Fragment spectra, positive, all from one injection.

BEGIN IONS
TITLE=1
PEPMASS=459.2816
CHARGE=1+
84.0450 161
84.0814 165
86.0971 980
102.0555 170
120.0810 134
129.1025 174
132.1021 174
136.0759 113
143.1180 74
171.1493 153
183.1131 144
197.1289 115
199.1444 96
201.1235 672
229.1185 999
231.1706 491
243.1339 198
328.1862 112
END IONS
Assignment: Ion C21H39N4O7+, likely [M+H]+ of C21H38N4O7; structure open. (p = 0.99). Retention time: 4.1 min.
Peak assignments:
  m/z 328.1862 C15H26N3O5+
  m/z 243.1339 C11H19N2O4+
  m/z 231.1706 C11H23N2O3+
  m/z 229.1185 C10H17N2O4+
  m/z 201.1235 C9H17N2O3+
  m/z 199.1444 C10H19N2O2+
  m/z 197.1289 C10H17N2O2+
  m/z 183.1131 C9H15N2O2+
  m/z 171.1493 C9H19N2O+
  m/z 143.1180 C7H15N2O+
  m/z 136.0759 C8H10NO+
  m/z 132.1021 C6H14NO2+
  m/z 129.1025 C6H13N2O+
  m/z 120.0810 C8H10N+
  m/z 102.0555 C4H8NO2+
  m/z 86.0971 C5H12N+
  m/z 84.0814 C5H10N+
  m/z 84.0450 C4H6NO+

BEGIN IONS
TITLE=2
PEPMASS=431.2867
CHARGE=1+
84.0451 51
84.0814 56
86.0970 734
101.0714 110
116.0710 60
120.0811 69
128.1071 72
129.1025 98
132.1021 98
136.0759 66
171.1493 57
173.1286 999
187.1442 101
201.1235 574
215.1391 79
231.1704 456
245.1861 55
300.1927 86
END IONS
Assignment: Ion C20H39N4O6+, likely [M+H]+ of C20H38N4O6; structure open. (p = 0.95). Retention time: 4.1 min.
Peak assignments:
  m/z 300.1927 C14H26N3O4+
  m/z 245.1861 C12H25N2O3+
  m/z 231.1704 C11H23N2O3+
  m/z 215.1391 C10H19N2O3+
  m/z 201.1235 C9H17N2O3+
  m/z 187.1442 C9H19N2O2+
  m/z 173.1286 C8H17N2O2+
  m/z 171.1493 C9H19N2O+
  m/z 136.0759 C8H10NO+
  m/z 132.1021 C6H14NO2+
  m/z 129.1025 C6H13N2O+
  m/z 128.1071 C7H14NO+
  m/z 120.0811 C8H10N+
  m/z 116.0710 C5H10NO2+
  m/z 101.0714 C4H9N2O+
  m/z 86.0970 C5H12N+
  m/z 84.0814 C5H10N+
  m/z 84.0451 C4H6NO+

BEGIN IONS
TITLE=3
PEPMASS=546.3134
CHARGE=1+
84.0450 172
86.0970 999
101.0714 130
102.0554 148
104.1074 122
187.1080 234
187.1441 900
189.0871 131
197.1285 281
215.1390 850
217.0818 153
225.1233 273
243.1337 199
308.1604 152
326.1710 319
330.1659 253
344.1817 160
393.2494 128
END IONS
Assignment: Ion C24H44N5O9+, likely [M+H]+ of C24H43N5O9; structure open. (p = 0.94). Retention time: 4.2 min.
Peak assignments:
  m/z 344.1817 C15H26N3O6+
  m/z 330.1659 C14H24N3O6+
  m/z 326.1710 C15H24N3O5+
  m/z 308.1604 C15H22N3O4+
  m/z 243.1337 C11H19N2O4+
  m/z 225.1233 C11H17N2O3+
  m/z 217.0818 C8H13N2O5+
  m/z 215.1390 C10H19N2O3+
  m/z 197.1285 C10H17N2O2+
  m/z 189.0871 C7H13N2O4+
  m/z 187.1441 C9H19N2O2+
  m/z 187.1080 C8H15N2O3+
  m/z 104.1074 C5H14NO+
  m/z 102.0554 C4H8NO2+
  m/z 101.0714 C4H9N2O+
  m/z 86.0970 C5H12N+
  m/z 84.0450 C4H6NO+

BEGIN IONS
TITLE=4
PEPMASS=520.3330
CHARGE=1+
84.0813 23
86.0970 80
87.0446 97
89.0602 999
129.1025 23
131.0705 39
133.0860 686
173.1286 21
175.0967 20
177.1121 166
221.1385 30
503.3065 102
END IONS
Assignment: Composition C22H50NO12+; not identified further. Class: Organooxygen compounds. (p = 0.98). Retention time: 4.2 min.
Peak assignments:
  m/z 503.3065 C22H47O12+ (loss of NH3)
  m/z 177.1121 C8H17O4+
  m/z 133.0860 C6H13O3+
  m/z 89.0602 C4H9O2+
  m/z 87.0446 C4H7O2+

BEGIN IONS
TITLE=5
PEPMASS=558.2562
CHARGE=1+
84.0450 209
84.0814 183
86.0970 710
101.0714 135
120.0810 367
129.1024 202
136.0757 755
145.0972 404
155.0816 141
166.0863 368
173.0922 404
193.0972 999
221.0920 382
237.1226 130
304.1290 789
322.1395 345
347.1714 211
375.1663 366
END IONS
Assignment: Ion C27H36N5O8+, likely [M+H]+ of C27H35N5O8; structure open. Class: Carboxylic acids and derivatives. (p = 0.98). Retention time: 4.2 min.
Peak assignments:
  m/z 375.1663 C18H23N4O5+
  m/z 322.1395 C15H20N3O5+
  m/z 304.1290 C15H18N3O4+
  m/z 237.1226 C10H15N5O2+•
  m/z 221.0920 C11H13N2O3+
  m/z 193.0972 C10H13N2O2+
  m/z 173.0922 C7H13N2O3+
  m/z 166.0863 C9H12NO2+
  m/z 155.0816 C7H11N2O2+
  m/z 145.0972 C6H13N2O2+
  m/z 136.0757 C8H10NO+
  m/z 129.1024 C6H13N2O+
  m/z 120.0810 C8H10N+
  m/z 101.0714 C4H9N2O+
  m/z 86.0970 C5H12N+
  m/z 84.0814 C5H10N+
  m/z 84.0450 C4H6NO+
Chance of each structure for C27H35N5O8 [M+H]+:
  0.21 CC(NC(=O)C(NC(=O)C(Cc1ccc(O)cc1)NC(=O)CN)C(C)O)C(=O)NC(Cc1ccccc1)C(=O)O (in silico)
  0.79 other

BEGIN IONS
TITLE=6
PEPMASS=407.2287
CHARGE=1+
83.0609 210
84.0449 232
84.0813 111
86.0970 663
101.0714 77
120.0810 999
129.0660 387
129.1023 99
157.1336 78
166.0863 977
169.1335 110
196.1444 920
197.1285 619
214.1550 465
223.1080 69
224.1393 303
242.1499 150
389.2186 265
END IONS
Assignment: Ion C20H31N4O5+, likely [M+H]+ of C20H30N4O5; structure open. Class: Polypeptides. (p = 1.00). Retention time: 4.2 min.
Peak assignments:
  m/z 389.2186 C20H29N4O4+ (loss of H2O)
  m/z 242.1499 C11H20N3O3+
  m/z 224.1393 C11H18N3O2+
  m/z 223.1080 C11H15N2O3+
  m/z 214.1550 C10H20N3O2+
  m/z 197.1285 C10H17N2O2+
  m/z 196.1444 C10H18N3O+
  m/z 169.1335 C9H17N2O+
  m/z 166.0863 C9H12NO2+
  m/z 157.1336 C8H17N2O+
  m/z 129.1023 C6H13N2O+
  m/z 129.0660 C5H9N2O2+
  m/z 120.0810 C8H10N+
  m/z 101.0714 C4H9N2O+
  m/z 86.0970 C5H12N+
  m/z 84.0813 C5H10N+
  m/z 84.0449 C4H6NO+
  m/z 83.0609 C4H7N2+
Chance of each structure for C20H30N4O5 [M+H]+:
  0.43 Gln-Leu-Phe, CC(C)CC(NC(=O)C(N)CCC(N)=O)C(=O)NC(Cc1ccccc1)C(=O)O
  0.12 Gln-Ile-Phe, CCC(C)C(NC(=O)C(N)CCC(N)=O)C(=O)NC(Cc1ccccc1)C(=O)O
  0.45 other

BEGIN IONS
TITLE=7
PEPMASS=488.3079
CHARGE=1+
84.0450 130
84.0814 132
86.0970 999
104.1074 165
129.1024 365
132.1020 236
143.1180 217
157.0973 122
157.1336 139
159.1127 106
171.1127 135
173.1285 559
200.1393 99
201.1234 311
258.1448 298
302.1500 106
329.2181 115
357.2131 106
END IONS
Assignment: Ion C22H42N5O7+, likely [M+H]+ of C22H41N5O7; structure open. (p = 0.94). Retention time: 4.3 min.
Peak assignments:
  m/z 357.2131 C16H29N4O5+
  m/z 329.2181 C15H29N4O4+
  m/z 258.1448 C11H20N3O4+
  m/z 201.1234 C9H17N2O3+
  m/z 200.1393 C9H18N3O2+
  m/z 173.1285 C8H17N2O2+
  m/z 171.1127 C8H15N2O2+
  m/z 159.1127 C7H15N2O2+
  m/z 157.1336 C8H17N2O+
  m/z 157.0973 C7H13N2O2+
  m/z 143.1180 C7H15N2O+
  m/z 132.1020 C6H14NO2+
  m/z 129.1024 C6H13N2O+
  m/z 104.1074 C5H14NO+
  m/z 86.0970 C5H12N+
  m/z 84.0814 C5H10N+
  m/z 84.0450 C4H6NO+

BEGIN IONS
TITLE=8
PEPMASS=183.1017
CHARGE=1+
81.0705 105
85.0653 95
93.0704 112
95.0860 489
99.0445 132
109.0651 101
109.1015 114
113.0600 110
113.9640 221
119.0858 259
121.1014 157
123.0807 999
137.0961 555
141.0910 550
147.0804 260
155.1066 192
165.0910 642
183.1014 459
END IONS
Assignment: Composition C10H15O3+; not identified further. (p = 1.00). Retention time: 4.3 min.
Peak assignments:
  m/z 183.1014 C10H15O3+ precursor
  m/z 165.0910 C10H13O2+ (loss of H2O)
  m/z 155.1066 C9H15O2+ (loss of CO)
  m/z 147.0804 C10H11O+ (loss of 2 H2O)
  m/z 141.0910 C8H13O2+ (loss of C2H2O)
  m/z 137.0961 C9H13O+ (loss of CH2O2)
  m/z 123.0807 C8H11O+ (loss of C2H4O2)
  m/z 121.1014 C9H13+ (loss of CH2O3)
  m/z 119.0858 C9H11+ (loss of CH2O2 + H2O)
  m/z 113.0600 C6H9O2+ (loss of C4H6O)
  m/z 109.1015 C8H13+ (loss of C2H2O3)
  m/z 109.0651 C7H9O+ (loss of C3H6O2)
  m/z 99.0445 C5H7O2+ (loss of C5H8O)
  m/z 95.0860 C7H11+ (loss of C3H4O3)
  m/z 93.0704 C7H9+ (loss of C3H6O3)
  m/z 85.0653 C5H9O+ (loss of C5H6O2)
  m/z 81.0705 C6H9+

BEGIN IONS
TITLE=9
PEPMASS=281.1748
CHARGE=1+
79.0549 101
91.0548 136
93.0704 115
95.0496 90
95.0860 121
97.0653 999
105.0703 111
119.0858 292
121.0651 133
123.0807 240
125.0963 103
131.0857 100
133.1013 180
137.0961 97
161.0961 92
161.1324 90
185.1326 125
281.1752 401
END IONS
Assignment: Ion C16H25O4+, likely [M+H]+ of C16H24O4; structure open. (p = 0.72). Retention time: 4.3 min.
Peak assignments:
  m/z 281.1752 C16H25O4+ precursor
  m/z 185.1326 C14H17+ (loss of C2H8O4)
  m/z 161.1324 C12H17+
  m/z 161.0961 C11H13O+
  m/z 137.0961 C9H13O+
  m/z 133.1013 C10H13+
  m/z 131.0857 C10H11+
  m/z 125.0963 C8H13O+
  m/z 123.0807 C8H11O+
  m/z 121.0651 C8H9O+
  m/z 119.0858 C9H11+
  m/z 105.0703 C8H9+
  m/z 97.0653 C6H9O+
  m/z 95.0860 C7H11+
  m/z 95.0496 C6H7O+
  m/z 93.0704 C7H9+
  m/z 91.0548 C7H7+
  m/z 79.0549 C6H7+
Chance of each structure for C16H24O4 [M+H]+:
  0.10 CC1CCCC=CC2CC(O)CC2C(O)C=CC(=O)O1
  0.10 C=C1C(C)OC2OC3(C)CCC4C(C)CCC1C24OO3
  0.05 CC1CCC2C(C)C(=O)CC3OC4(C)CCC1C32OO4
  0.75 other

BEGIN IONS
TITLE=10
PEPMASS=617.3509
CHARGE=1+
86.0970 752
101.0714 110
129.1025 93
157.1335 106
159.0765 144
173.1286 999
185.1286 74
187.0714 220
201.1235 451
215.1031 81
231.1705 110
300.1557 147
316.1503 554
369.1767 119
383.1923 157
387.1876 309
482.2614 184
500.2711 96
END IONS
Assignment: Ion C27H49N6O10+, likely [M+H]+ of C27H48N6O10; structure open. Class: Carboxylic acids and derivatives. (p = 0.95). Retention time: 4.3 min.
Peak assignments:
  m/z 500.2711 C22H38N5O8+
  m/z 482.2614 C22H36N5O7+
  m/z 387.1876 C16H27N4O7+
  m/z 316.1503 C13H22N3O6+
  m/z 300.1557 C13H22N3O5+
  m/z 231.1705 C11H23N2O3+
  m/z 215.1031 C9H15N2O4+
  m/z 201.1235 C9H17N2O3+
  m/z 187.0714 C7H11N2O4+
  m/z 185.1286 C9H17N2O2+
  m/z 173.1286 C8H17N2O2+
  m/z 159.0765 C6H11N2O3+
  m/z 157.1335 C8H17N2O+
  m/z 129.1025 C6H13N2O+
  m/z 101.0714 C4H9N2O+
  m/z 86.0970 C5H12N+

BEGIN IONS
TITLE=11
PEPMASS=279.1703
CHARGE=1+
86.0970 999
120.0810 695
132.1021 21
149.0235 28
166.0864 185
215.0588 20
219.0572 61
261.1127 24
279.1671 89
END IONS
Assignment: Composition C15H23N2O3+; not identified further. Class: Carboxylic acids and derivatives. Possibly formed in the source. (p = 1.00). Retention time: 4.3 min.
Peak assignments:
  m/z 166.0864 C9H12NO2+
  m/z 120.0810 C8H10N+
  m/z 86.0970 C5H12N+

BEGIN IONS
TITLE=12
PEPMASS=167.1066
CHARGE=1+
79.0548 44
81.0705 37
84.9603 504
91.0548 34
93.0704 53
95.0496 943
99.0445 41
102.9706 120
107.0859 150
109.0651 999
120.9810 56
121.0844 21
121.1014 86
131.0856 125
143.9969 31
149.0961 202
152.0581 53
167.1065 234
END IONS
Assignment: Composition C10H15O2+; not identified further. (p = 1.00). Retention time: 4.3 min.
Peak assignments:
  m/z 167.1065 C10H15O2+ precursor
  m/z 149.0961 C10H13O+ (loss of H2O)
  m/z 131.0856 C10H11+ (loss of 2 H2O)
  m/z 121.1014 C9H13+ (loss of CH2O2)
  m/z 109.0651 C7H9O+ (loss of C3H6O)
  m/z 107.0859 C8H11+ (loss of C2H4O2)
  m/z 99.0445 C5H7O2+ (loss of C5H8)
  m/z 95.0496 C6H7O+ (loss of C4H8O)
  m/z 93.0704 C7H9+ (loss of C3H6O2)
  m/z 79.0548 C6H7+ (loss of C4H8O2)

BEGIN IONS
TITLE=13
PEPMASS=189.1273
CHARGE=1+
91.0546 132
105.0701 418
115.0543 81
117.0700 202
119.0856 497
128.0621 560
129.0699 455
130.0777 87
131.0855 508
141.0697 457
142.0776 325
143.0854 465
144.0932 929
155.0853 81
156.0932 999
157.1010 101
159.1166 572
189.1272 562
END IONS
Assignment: Composition C13H17O+; not identified further. (p = 1.00). Retention time: 4.4 min.
Peak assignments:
  m/z 189.1272 C13H17O+ precursor
  m/z 159.1166 C12H15+ (loss of CH2O)
  m/z 157.1010 C12H13+ (loss of CH4O)
  m/z 156.0932 C12H12+•
  m/z 155.0853 C12H11+ (loss of CH6O)
  m/z 144.0932 C11H12+•
  m/z 143.0854 C11H11+ (loss of C2H6O)
  m/z 142.0776 C11H10+•
  m/z 141.0697 C11H9+ (loss of C2H8O)
  m/z 131.0855 C10H11+ (loss of C3H6O)
  m/z 129.0699 C10H9+ (loss of C3H8O)
  m/z 128.0621 C10H8+•
  m/z 119.0856 C9H11+ (loss of C4H6O)
  m/z 117.0700 C9H9+ (loss of C4H8O)
  m/z 115.0543 C9H7+ (loss of C4H10O)
  m/z 105.0701 C8H9+ (loss of C5H8O)
  m/z 91.0546 C7H7+ (loss of C6H10O)

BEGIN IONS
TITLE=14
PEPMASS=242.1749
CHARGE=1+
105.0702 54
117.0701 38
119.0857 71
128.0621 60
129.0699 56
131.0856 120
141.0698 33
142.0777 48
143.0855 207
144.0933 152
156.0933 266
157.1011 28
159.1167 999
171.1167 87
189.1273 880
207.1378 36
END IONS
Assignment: Ion C13H24NO3+, likely [M+NH4]+ of C13H20O3; structure open. (p = 0.84). Retention time: 4.4 min.
Peak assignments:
  m/z 189.1273 C13H17O+ (loss of 2 H2O + NH3)
  m/z 171.1167 C13H15+ (loss of H9NO3)
  m/z 159.1167 C12H15+ (loss of CH9NO3)
  m/z 156.0933 C12H12+•
  m/z 144.0933 C11H12+•
  m/z 143.0855 C11H11+ (loss of C2H13NO3)
  m/z 131.0856 C10H11+
  m/z 129.0699 C10H9+
  m/z 119.0857 C9H11+
  m/z 105.0702 C8H9+
Chance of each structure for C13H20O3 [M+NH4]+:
  0.23 2-[3,5-bis(2-hydroxyethyl)-4-methylphenyl]ethanol, Cc1c(CCO)cc(CCO)cc1CCO
  0.77 other

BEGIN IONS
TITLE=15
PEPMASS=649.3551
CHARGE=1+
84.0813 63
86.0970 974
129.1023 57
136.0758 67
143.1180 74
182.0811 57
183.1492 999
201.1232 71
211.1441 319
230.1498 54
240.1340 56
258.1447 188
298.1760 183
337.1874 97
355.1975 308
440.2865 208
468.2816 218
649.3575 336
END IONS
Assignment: Ion C31H49N6O9+, likely [M+H]+ of C31H48N6O9; structure open. Class: Polypeptides. (p = 0.96). Retention time: 4.4 min.
Peak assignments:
  m/z 649.3575 C31H49N6O9+ precursor
  m/z 468.2816 C22H38N5O6+
  m/z 337.1874 C16H25N4O4+
  m/z 298.1760 C14H24N3O4+
  m/z 258.1447 C11H20N3O4+
  m/z 240.1340 C11H18N3O3+
  m/z 230.1498 C10H20N3O3+
  m/z 211.1441 C11H19N2O2+
  m/z 201.1232 C9H17N2O3+
  m/z 183.1492 C10H19N2O+
  m/z 182.0811 C9H12NO3+
  m/z 143.1180 C7H15N2O+
  m/z 136.0758 C8H10NO+
  m/z 129.1023 C6H13N2O+
  m/z 86.0970 C5H12N+
  m/z 84.0813 C5H10N+

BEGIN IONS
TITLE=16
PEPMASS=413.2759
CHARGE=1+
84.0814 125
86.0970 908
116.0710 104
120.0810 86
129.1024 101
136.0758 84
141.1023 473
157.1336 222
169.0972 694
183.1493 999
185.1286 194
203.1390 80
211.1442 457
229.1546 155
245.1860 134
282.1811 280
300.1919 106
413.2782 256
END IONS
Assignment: Ion C20H37N4O5+, likely [M+H]+ of C20H36N4O5; structure open. Class: Polypeptides. (p = 1.00). Retention time: 4.4 min.
Peak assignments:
  m/z 413.2782 C20H37N4O5+ precursor
  m/z 300.1919 C14H26N3O4+
  m/z 282.1811 C14H24N3O3+
  m/z 245.1860 C12H25N2O3+
  m/z 229.1546 C11H21N2O3+
  m/z 211.1442 C11H19N2O2+
  m/z 203.1390 C9H19N2O3+
  m/z 185.1286 C9H17N2O2+
  m/z 183.1493 C10H19N2O+
  m/z 169.0972 C8H13N2O2+
  m/z 157.1336 C8H17N2O+
  m/z 141.1023 C7H13N2O+
  m/z 136.0758 C8H10NO+
  m/z 129.1024 C6H13N2O+
  m/z 120.0810 C8H10N+
  m/z 116.0710 C5H10NO2+
  m/z 86.0970 C5H12N+
  m/z 84.0814 C5H10N+

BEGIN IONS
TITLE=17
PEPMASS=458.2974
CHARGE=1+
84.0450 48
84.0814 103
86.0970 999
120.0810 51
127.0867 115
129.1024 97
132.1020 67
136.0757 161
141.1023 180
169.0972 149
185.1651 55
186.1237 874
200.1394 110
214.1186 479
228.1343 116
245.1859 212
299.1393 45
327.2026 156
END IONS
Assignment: Ion C21H40N5O6+, likely [M+H]+ of C21H39N5O6; structure open. (p = 0.98). Retention time: 4.5 min.
Peak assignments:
  m/z 327.2026 C15H27N4O4+
  m/z 245.1859 C12H25N2O3+
  m/z 228.1343 C10H18N3O3+
  m/z 214.1186 C9H16N3O3+
  m/z 200.1394 C9H18N3O2+
  m/z 186.1237 C8H16N3O2+
  m/z 185.1651 C10H21N2O+
  m/z 169.0972 C8H13N2O2+
  m/z 141.1023 C7H13N2O+
  m/z 136.0757 C8H10NO+
  m/z 132.1020 C6H14NO2+
  m/z 129.1024 C6H13N2O+
  m/z 127.0867 C6H11N2O+
  m/z 120.0810 C8H10N+
  m/z 86.0970 C5H12N+
  m/z 84.0814 C5H10N+
  m/z 84.0450 C4H6NO+

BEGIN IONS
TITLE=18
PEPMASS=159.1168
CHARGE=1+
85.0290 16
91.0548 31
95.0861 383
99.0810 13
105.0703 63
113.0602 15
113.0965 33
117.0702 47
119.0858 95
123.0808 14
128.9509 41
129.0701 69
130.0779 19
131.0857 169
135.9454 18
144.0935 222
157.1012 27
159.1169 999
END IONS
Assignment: Composition C12H15+; not identified further. (p = 1.00). Retention time: 4.5 min.
Peak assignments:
  m/z 159.1169 C12H15+ precursor
  m/z 144.0935 C11H12+•
  m/z 131.0857 C10H11+ (loss of C2H4)
  m/z 129.0701 C10H9+ (loss of C2H6)
  m/z 119.0858 C9H11+ (loss of C3H4)
  m/z 117.0702 C9H9+ (loss of C3H6)
  m/z 105.0703 C8H9+ (loss of C4H6)
  m/z 95.0861 C7H11+ (loss of C5H4)
  m/z 91.0548 C7H7+ (loss of C5H8)

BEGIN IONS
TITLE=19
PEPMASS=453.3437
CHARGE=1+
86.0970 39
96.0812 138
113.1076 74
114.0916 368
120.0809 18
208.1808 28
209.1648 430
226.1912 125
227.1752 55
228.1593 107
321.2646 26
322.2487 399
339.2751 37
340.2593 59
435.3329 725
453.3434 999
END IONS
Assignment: Composition C24H45N4O4+; not identified further. Class: Lactams. (p = 0.99). Retention time: 4.5 min.
Peak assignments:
  m/z 453.3434 C24H45N4O4+ precursor
  m/z 435.3329 C24H43N4O3+ (loss of H2O)
  m/z 340.2593 C18H34N3O3+
  m/z 339.2751 C18H35N4O2+
  m/z 322.2487 C18H32N3O2+
  m/z 228.1593 C12H22NO3+
  m/z 227.1752 C12H23N2O2+
  m/z 226.1912 C12H24N3O+
  m/z 209.1648 C12H21N2O+
  m/z 114.0916 C6H12NO+
  m/z 113.1076 C6H13N2+
  m/z 96.0812 C6H10N+
  m/z 86.0970 C5H12N+

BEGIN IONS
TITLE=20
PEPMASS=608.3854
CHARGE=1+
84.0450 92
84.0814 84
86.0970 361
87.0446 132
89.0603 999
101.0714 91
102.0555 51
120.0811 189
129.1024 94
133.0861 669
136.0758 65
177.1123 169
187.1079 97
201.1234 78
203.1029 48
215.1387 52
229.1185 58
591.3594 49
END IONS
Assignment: Composition C26H58NO14+; not identified further. Class: Organooxygen compounds. (p = 0.99). Retention time: 4.6 min.
Peak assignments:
  m/z 591.3594 C26H55O14+ (loss of NH3)
  m/z 177.1123 C8H17O4+
  m/z 133.0861 C6H13O3+
  m/z 89.0603 C4H9O2+
  m/z 87.0446 C4H7O2+

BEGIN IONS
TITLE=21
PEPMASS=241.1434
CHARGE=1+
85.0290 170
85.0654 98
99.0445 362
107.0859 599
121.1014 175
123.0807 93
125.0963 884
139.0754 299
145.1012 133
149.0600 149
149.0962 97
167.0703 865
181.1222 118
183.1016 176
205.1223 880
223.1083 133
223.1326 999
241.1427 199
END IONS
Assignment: Ion C13H21O4+, likely [M+H]+ of C13H20O4; structure open. (p = 0.81). Retention time: 4.6 min.
Peak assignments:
  m/z 241.1427 C13H21O4+ precursor
  m/z 223.1326 C13H19O3+ (loss of H2O)
  m/z 205.1223 C13H17O2+ (loss of 2 H2O)
  m/z 183.1016 C10H15O3+ (loss of C3H6O)
  m/z 181.1222 C11H17O2+ (loss of C2H4O2)
  m/z 167.0703 C9H11O3+ (loss of C4H10O)
  m/z 149.0962 C10H13O+ (loss of C3H8O3)
  m/z 145.1012 C11H13+ (loss of C2H8O4)
  m/z 139.0754 C8H11O2+
  m/z 125.0963 C8H13O+
  m/z 123.0807 C8H11O+
  m/z 121.1014 C9H13+
  m/z 107.0859 C8H11+
  m/z 99.0445 C5H7O2+
  m/z 85.0654 C5H9O+
  m/z 85.0290 C4H5O2+

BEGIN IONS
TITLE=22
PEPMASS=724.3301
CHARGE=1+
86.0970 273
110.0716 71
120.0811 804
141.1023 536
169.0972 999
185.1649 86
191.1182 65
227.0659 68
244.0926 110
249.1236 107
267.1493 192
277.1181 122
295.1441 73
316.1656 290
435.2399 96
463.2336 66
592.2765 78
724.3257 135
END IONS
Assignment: Ion C35H46N7O10+, likely [M+H]+ of C35H45N7O10; structure open. Class: Peptidomimetics. (p = 0.99). Retention time: 4.6 min.
Peak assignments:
  m/z 724.3257 C35H46N7O10+ precursor
  m/z 592.2765 C31H38N5O7+
  m/z 435.2399 C25H31N4O3+
  m/z 316.1656 C17H22N3O3+
  m/z 295.1441 C18H19N2O2+
  m/z 277.1181 C14H17N2O4+
  m/z 267.1493 C17H19N2O+
  m/z 249.1236 C13H17N2O3+
  m/z 244.0926 C9H14N3O5+
  m/z 227.0659 C9H11N2O5+
  m/z 191.1182 C11H15N2O+
  m/z 185.1649 C10H21N2O+
  m/z 169.0972 C8H13N2O2+
  m/z 141.1023 C7H13N2O+
  m/z 120.0811 C8H10N+
  m/z 110.0716 C5H8N3+
  m/z 86.0970 C5H12N+
Chance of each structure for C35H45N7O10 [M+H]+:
  0.21 CC(NC(=O)C1CCCN1)C(=O)NC(Cc1ccccc1)C(=O)NC(Cc1ccccc1)C(=O)NC(CCC(=O)O)C(=O)NC(CC(N)=O)C(=O)O (in silico)
  0.79 other

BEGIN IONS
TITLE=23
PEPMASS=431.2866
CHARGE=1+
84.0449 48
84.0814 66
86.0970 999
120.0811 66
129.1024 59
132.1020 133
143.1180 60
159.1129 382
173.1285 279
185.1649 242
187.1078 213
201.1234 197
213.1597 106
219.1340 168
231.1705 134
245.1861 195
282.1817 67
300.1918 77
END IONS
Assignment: Ion C20H39N4O6+, likely [M+H]+ of C20H38N4O6; structure open. (p = 0.94). Retention time: 4.6 min.
Peak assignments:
  m/z 300.1918 C14H26N3O4+
  m/z 282.1817 C14H24N3O3+
  m/z 245.1861 C12H25N2O3+
  m/z 231.1705 C11H23N2O3+
  m/z 219.1340 C9H19N2O4+
  m/z 213.1597 C11H21N2O2+
  m/z 201.1234 C9H17N2O3+
  m/z 187.1078 C8H15N2O3+
  m/z 185.1649 C10H21N2O+
  m/z 173.1285 C8H17N2O2+
  m/z 159.1129 C7H15N2O2+
  m/z 143.1180 C7H15N2O+
  m/z 132.1020 C6H14NO2+
  m/z 129.1024 C6H13N2O+
  m/z 120.0811 C8H10N+
  m/z 86.0970 C5H12N+
  m/z 84.0814 C5H10N+
  m/z 84.0449 C4H6NO+

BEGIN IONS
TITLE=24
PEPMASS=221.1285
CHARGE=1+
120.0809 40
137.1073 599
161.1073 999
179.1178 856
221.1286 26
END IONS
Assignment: Composition C12H17N2O2+; not identified further. Class: Benzene and substituted derivatives. (p = 1.00). Retention time: 4.7 min.
Peak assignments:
  m/z 221.1286 C12H17N2O2+ precursor
  m/z 179.1178 C10H15N2O+ (loss of C2H2O)
  m/z 161.1073 C10H13N2+ (loss of C2H4O2)
  m/z 137.1073 C8H13N2+ (loss of C4H4O2)
  m/z 120.0809 C8H10N+

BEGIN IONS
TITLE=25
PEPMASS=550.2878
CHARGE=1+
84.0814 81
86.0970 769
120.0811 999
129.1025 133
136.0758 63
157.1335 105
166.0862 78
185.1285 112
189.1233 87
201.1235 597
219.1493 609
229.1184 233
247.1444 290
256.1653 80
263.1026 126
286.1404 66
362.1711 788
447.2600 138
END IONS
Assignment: Ion C26H40N5O8+, likely [M+H]+ of C26H39N5O8; structure open. Class: Polypeptides. (p = 0.94). Retention time: 4.7 min.
Peak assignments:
  m/z 447.2600 C23H35N4O5+
  m/z 362.1711 C18H24N3O5+
  m/z 286.1404 C12H20N3O5+
  m/z 263.1026 C13H15N2O4+
  m/z 256.1653 C12H22N3O3+
  m/z 247.1444 C14H19N2O2+
  m/z 229.1184 C10H17N2O4+
  m/z 219.1493 C13H19N2O+
  m/z 201.1235 C9H17N2O3+
  m/z 189.1233 C8H17N2O3+
  m/z 185.1285 C9H17N2O2+
  m/z 166.0862 C9H12NO2+
  m/z 157.1335 C8H17N2O+
  m/z 136.0758 C8H10NO+
  m/z 129.1025 C6H13N2O+
  m/z 120.0811 C8H10N+
  m/z 86.0970 C5H12N+
  m/z 84.0814 C5H10N+

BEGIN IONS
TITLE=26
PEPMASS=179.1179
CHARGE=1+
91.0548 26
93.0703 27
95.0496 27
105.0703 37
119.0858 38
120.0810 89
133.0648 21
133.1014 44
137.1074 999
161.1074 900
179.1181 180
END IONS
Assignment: Composition C10H15N2O+; not identified further. Class: Benzene and substituted derivatives. (p = 1.00) Co-elutes with scan 24, which gives this ion as a fragment: possibly formed in the source. Retention time: 4.7 min.
Peak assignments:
  m/z 179.1181 C10H15N2O+ precursor
  m/z 161.1074 C10H13N2+ (loss of H2O)
  m/z 137.1074 C8H13N2+ (loss of C2H2O)
  m/z 120.0810 C8H10N+ (loss of C2H5NO)

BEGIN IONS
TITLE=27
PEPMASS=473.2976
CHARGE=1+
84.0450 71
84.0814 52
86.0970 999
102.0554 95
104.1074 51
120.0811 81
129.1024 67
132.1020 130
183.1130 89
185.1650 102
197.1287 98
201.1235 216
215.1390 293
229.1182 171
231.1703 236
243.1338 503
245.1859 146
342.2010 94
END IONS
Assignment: Ion C22H41N4O7+, likely [M+H]+ of C22H40N4O7; structure open. (p = 0.96). Retention time: 4.7 min.
Peak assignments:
  m/z 245.1859 C12H25N2O3+
  m/z 243.1338 C11H19N2O4+
  m/z 231.1703 C11H23N2O3+
  m/z 229.1182 C10H17N2O4+
  m/z 215.1390 C10H19N2O3+
  m/z 201.1235 C9H17N2O3+
  m/z 197.1287 C10H17N2O2+
  m/z 185.1650 C10H21N2O+
  m/z 183.1130 C9H15N2O2+
  m/z 132.1020 C6H14NO2+
  m/z 129.1024 C6H13N2O+
  m/z 120.0811 C8H10N+
  m/z 104.1074 C5H14NO+
  m/z 102.0554 C4H8NO2+
  m/z 86.0970 C5H12N+
  m/z 84.0814 C5H10N+
  m/z 84.0450 C4H6NO+

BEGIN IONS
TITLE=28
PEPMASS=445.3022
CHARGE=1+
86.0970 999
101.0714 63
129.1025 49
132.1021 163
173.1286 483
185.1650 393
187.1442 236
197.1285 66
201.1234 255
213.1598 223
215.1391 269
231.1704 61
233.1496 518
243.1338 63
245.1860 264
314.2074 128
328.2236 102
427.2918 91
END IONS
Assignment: Ion C21H41N4O6+, likely [M+H]+ of C21H40N4O6; structure open. (p = 0.92). Retention time: 4.7 min.
Peak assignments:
  m/z 427.2918 C21H39N4O5+ (loss of H2O)
  m/z 328.2236 C16H30N3O4+
  m/z 314.2074 C15H28N3O4+
  m/z 245.1860 C12H25N2O3+
  m/z 243.1338 C11H19N2O4+
  m/z 233.1496 C10H21N2O4+
  m/z 231.1704 C11H23N2O3+
  m/z 215.1391 C10H19N2O3+
  m/z 213.1598 C11H21N2O2+
  m/z 201.1234 C9H17N2O3+
  m/z 197.1285 C10H17N2O2+
  m/z 187.1442 C9H19N2O2+
  m/z 185.1650 C10H21N2O+
  m/z 173.1286 C8H17N2O2+
  m/z 132.1021 C6H14NO2+
  m/z 129.1025 C6H13N2O+
  m/z 101.0714 C4H9N2O+
  m/z 86.0970 C5H12N+

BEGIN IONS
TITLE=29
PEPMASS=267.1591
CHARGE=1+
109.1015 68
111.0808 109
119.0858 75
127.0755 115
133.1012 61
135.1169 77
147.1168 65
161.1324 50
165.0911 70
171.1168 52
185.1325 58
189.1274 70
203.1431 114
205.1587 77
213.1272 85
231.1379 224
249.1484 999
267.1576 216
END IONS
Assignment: Ion C15H23O4+, likely [M+H]+ of C15H22O4; structure open. Class: Prenol lipids. (p = 0.96). Retention time: 4.8 min.
Peak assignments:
  m/z 267.1576 C15H23O4+ precursor
  m/z 249.1484 C15H21O3+ (loss of H2O)
  m/z 231.1379 C15H19O2+ (loss of 2 H2O)
  m/z 213.1272 C15H17O+ (loss of 3 H2O)
  m/z 205.1587 C14H21O+ (loss of CH2O3)
  m/z 203.1431 C14H19O+ (loss of CH2O2 + H2O)
  m/z 189.1274 C13H17O+ (loss of C2H6O3)
  m/z 185.1325 C14H17+ (loss of CH6O4)
  m/z 171.1168 C13H15+ (loss of C2H8O4)
  m/z 165.0911 C10H13O2+
  m/z 161.1324 C12H17+
  m/z 147.1168 C11H15+
  m/z 135.1169 C10H15+
  m/z 133.1012 C10H13+
  m/z 127.0755 C7H11O2+
  m/z 119.0858 C9H11+
  m/z 111.0808 C7H11O+
  m/z 109.1015 C8H13+

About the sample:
Source given for the study: Lingulodinium
Acquired on: Q Exactive
Material: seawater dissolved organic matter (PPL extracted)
Method: positive mode
Setting: coastal pier, red tide bloom
Dataset: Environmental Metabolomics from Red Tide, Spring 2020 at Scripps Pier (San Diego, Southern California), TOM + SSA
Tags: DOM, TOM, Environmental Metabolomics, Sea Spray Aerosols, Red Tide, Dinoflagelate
